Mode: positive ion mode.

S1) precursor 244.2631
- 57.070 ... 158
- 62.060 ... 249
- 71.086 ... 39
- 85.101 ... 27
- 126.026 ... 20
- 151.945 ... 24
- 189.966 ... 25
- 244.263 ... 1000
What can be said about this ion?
Ion C15H34NO+, likely [M+H]+ of C15H33NO; structure open. Estimated probability 0.98. Eluted at 6.0 min.
Fragment ions: 57.070 C4H9+; 62.060 C2H8NO+; 71.086 C5H11+; 85.101 C6H13+; 244.263 C15H34NO+ (precursor)
Possible structures for C15H33NO [M+H]+ (probability): 2-(tridecan-2-ylamino)ethanol, CCCCCCCCCCCC(C)NCCO: 0.16; something else: 0.84

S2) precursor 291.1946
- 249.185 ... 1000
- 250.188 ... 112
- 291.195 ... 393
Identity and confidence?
Composition C18H27O3+; not identified further. Estimated probability 0.98. Eluted at 7.0 min.
Fragment ions: 249.185 C16H25O2+ loss of C2H2O; 291.195 C18H27O3+ (precursor)

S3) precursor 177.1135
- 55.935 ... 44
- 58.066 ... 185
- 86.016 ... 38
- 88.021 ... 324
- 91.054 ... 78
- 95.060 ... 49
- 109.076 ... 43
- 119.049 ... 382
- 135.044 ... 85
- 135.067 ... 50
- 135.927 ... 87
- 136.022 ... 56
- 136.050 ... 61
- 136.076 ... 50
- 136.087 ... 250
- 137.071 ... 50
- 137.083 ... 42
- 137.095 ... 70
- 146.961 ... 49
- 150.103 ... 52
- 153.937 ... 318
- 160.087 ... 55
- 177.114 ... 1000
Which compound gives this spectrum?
Composition C9H13N4+; not identified further. This ion alone may not settle the call. Estimated probability 0.92. Eluted at 7.1 min.
Fragment ions: 58.066 C3H8N+; 91.054 C7H7+ loss of C2H6N4; 95.060 C5H7N2+ loss of C4H6N2; 109.076 C6H9N2+ loss of C3H4N2; 119.049 C6H5N3+•; 135.067 C6H7N4+ loss of C3H6; 136.087 C7H10N3+ loss of C2H3N; 137.083 C6H9N4+ loss of C3H4; 137.095 C7H11N3+•; 150.103 C8H12N3+ loss of HCN; 160.087 C9H10N3+ loss of NH3; 177.114 C9H13N4+ (precursor)

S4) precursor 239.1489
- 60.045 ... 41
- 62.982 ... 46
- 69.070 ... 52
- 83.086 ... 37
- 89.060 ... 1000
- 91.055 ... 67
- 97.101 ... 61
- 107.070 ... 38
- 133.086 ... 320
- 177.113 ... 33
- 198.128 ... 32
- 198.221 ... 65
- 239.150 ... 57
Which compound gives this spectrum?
[M+H]+ of C10H22O6: pentaethylene glycol, OCCOCCOCCOCCOCCO. Estimated probability 0.95. Eluted at 11.7 min.
Fragment ions: 69.070 C5H9+; 89.060 C4H9O2+; 91.055 C7H7+; 97.101 C7H13+; 133.086 C6H13O3+; 239.150 C10H23O6+ (precursor)
Possible structures for C10H22O6 [M+H]+ (probability): pentaethylene glycol, OCCOCCOCCOCCOCCO: 0.95; something else: 0.05

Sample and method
Source given for the study: food fermentation metagenome
Instrument: Q Exactive
Study design: Untargeted metabolomics of cheese-associated microbial cultures, including bacterial and fungal isolates grown alone and in co-culture with E. coli strains. The design includes monocultures and pairwise co-cultures plus solvent, wash and standard runs.
Preparation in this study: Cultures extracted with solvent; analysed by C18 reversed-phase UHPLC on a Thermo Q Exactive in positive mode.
Sample: method: C18 RP-UHPLC positive, Q Exactive
Study: cheese cultures - Jan 2018
